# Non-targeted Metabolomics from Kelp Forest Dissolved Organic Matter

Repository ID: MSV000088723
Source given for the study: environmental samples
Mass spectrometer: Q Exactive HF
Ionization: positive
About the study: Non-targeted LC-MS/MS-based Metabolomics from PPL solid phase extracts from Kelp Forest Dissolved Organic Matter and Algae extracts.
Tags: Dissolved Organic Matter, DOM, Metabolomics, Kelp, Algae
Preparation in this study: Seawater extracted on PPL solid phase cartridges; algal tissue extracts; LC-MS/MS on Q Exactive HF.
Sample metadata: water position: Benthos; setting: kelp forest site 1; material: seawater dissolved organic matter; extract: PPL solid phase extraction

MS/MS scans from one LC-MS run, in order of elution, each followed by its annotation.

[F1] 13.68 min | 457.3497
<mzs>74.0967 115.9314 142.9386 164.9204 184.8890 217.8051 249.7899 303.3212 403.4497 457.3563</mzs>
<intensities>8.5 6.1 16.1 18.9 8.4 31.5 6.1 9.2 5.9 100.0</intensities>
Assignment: Unknown.

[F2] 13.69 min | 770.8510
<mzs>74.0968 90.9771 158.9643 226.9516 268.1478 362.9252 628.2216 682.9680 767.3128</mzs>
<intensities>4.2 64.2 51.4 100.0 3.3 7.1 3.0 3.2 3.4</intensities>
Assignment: Unassigned.

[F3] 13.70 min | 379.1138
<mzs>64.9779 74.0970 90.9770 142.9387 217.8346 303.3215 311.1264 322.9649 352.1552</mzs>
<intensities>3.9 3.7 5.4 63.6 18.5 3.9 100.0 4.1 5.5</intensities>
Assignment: Unassigned.

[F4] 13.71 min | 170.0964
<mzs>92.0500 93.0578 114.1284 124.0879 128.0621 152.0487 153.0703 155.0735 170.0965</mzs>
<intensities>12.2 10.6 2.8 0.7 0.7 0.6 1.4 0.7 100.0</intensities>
<annotation>"C6H6N+" "C6H7N+•" "" "" "" "" "C12H9+" "" "C12H12N+ (precursor)"</annotation>
Assignment: The ion is C12H12N+. Class: Benzene and substituted derivatives.

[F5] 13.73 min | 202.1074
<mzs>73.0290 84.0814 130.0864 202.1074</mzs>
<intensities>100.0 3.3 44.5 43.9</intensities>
<annotation>"C3H5O2+" "" "C6H12NO2+" "C9H16NO4+ (precursor)"</annotation>
Assignment: The ion is C9H16NO4+. Class: Carboxylic acids and derivatives.

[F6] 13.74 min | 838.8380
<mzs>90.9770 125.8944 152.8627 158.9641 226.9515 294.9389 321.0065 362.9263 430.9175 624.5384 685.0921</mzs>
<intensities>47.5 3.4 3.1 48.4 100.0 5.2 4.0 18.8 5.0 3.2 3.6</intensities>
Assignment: No confident match or formula.

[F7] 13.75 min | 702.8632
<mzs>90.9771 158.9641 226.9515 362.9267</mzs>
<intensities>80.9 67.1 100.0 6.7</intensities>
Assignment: Unknown.

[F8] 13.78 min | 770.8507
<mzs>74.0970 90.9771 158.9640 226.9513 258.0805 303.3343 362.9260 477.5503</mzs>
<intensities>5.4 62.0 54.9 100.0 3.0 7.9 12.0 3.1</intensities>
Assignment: Unknown.

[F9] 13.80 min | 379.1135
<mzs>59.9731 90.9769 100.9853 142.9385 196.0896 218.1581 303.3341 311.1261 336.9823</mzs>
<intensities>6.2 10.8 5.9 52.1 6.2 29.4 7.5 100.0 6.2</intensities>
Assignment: Unassigned.

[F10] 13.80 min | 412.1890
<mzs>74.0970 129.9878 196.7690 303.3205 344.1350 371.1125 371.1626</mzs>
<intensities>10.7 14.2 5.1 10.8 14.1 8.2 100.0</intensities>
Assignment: Unassigned.

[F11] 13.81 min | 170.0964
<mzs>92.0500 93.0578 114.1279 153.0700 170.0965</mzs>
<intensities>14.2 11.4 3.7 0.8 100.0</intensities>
<annotation>"C6H6N+" "C6H7N+•" "" "C12H9+" "C12H12N+ (precursor)"</annotation>
Assignment: The ion is C12H12N+. Class: Benzene and substituted derivatives.

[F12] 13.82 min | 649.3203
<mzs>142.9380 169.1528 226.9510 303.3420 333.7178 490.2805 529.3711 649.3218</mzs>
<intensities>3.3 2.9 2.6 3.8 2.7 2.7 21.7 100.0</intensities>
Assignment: Unassigned.

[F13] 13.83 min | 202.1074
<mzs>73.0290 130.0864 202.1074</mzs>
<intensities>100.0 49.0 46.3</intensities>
<annotation>"C3H5O2+" "C6H12NO2+" "C9H16NO4+ (precursor)"</annotation>
Assignment: The ion is C9H16NO4+. Class: Carboxylic acids and derivatives.

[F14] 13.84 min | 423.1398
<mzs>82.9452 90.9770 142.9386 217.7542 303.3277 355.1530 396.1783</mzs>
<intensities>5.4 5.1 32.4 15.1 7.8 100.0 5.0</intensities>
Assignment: Unassigned.

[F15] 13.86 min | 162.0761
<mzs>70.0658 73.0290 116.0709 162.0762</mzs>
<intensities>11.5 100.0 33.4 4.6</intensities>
<annotation>"C4H8N+" "C3H5O2+" "C5H10NO2+" "C6H12NO4+ (precursor)"</annotation>
Assignment: The ion is C6H12NO4+.

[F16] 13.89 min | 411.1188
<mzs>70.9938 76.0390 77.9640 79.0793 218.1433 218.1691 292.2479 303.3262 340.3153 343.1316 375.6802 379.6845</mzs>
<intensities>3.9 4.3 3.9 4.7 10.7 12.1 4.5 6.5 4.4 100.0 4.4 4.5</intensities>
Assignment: Not annotated.

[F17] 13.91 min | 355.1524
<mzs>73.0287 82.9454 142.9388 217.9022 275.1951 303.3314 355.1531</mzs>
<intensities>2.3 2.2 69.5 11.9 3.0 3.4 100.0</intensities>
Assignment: Unknown.

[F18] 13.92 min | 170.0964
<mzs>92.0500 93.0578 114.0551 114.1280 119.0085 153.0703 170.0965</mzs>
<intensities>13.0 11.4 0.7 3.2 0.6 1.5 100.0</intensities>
<annotation>"C6H6N+" "C6H7N+•" "" "" "" "C12H9+" "C12H12N+ (precursor)"</annotation>
Assignment: The ion is C12H12N+. Class: Benzene and substituted derivatives.

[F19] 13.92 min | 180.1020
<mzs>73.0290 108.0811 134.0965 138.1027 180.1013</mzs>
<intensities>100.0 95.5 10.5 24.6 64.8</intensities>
<annotation>"C3H5O2+" "C7H10N+" "C9H12N+" "" "C10H14NO2+ (precursor)"</annotation>
Assignment: The ion is C10H14NO2+.

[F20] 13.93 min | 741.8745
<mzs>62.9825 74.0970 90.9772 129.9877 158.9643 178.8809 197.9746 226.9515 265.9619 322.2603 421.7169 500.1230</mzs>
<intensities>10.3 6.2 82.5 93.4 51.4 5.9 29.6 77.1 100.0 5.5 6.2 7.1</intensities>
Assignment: No confident match or formula.

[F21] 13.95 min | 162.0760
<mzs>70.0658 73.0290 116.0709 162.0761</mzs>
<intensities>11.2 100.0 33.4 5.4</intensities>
<annotation>"C4H8N+" "C3H5O2+" "C5H10NO2+" "C6H12NO4+ (precursor)"</annotation>
Assignment: The ion is C6H12NO4+.

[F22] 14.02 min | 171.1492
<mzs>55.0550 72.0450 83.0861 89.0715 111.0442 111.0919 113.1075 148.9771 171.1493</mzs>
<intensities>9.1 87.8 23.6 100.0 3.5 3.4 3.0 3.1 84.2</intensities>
<annotation>"C4H7+" "C3H6NO+" "C6H11+" "C3H9N2O+" "" "" "" "" "C9H19N2O+ (precursor)"</annotation>
Assignment: Likely formula C9H18N2O ([M+H]+, ion C9H19N2O+).
Possible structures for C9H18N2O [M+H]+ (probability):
3-Cyclohexyl-1,1-dimethylurea, CN(C)C(=O)NC1CCCCC1: 15%
something else: 85%

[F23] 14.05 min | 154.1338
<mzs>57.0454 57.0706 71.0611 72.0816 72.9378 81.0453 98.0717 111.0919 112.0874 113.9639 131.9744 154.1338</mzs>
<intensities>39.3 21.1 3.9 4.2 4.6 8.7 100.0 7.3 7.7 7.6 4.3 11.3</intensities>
<annotation>"C2H5N2+" "C4H9+" "" "C4H10N+" "" "C4H5N2+" "C4H8N3+" "C6H11N2+" "C5H10N3+" "" "" "C8H16N3+ (precursor)"</annotation>
Assignment: Likely formula C8H15N3 ([M+H]+, ion C8H16N3+).

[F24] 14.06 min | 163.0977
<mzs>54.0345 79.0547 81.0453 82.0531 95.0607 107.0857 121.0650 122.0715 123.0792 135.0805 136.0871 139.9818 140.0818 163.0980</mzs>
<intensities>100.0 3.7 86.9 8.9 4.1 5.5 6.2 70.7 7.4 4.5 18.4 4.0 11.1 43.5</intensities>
<annotation>"C3H4N+" "" "C4H5N2+" "" "C5H7N2+" "" "" "C6H8N3+" "" "" "C7H10N3+" "" "" "C8H11N4+ (precursor)"</annotation>
Assignment: The ion is C8H11N4+.

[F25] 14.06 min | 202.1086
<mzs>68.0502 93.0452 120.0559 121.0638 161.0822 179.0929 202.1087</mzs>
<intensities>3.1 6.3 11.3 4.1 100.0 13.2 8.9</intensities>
<annotation>"" "C5H5N2+" "C6H6N3+" "" "C8H9N4+" "" "C10H12N5+ (precursor)"</annotation>
Assignment: The ion is C10H12N5+.
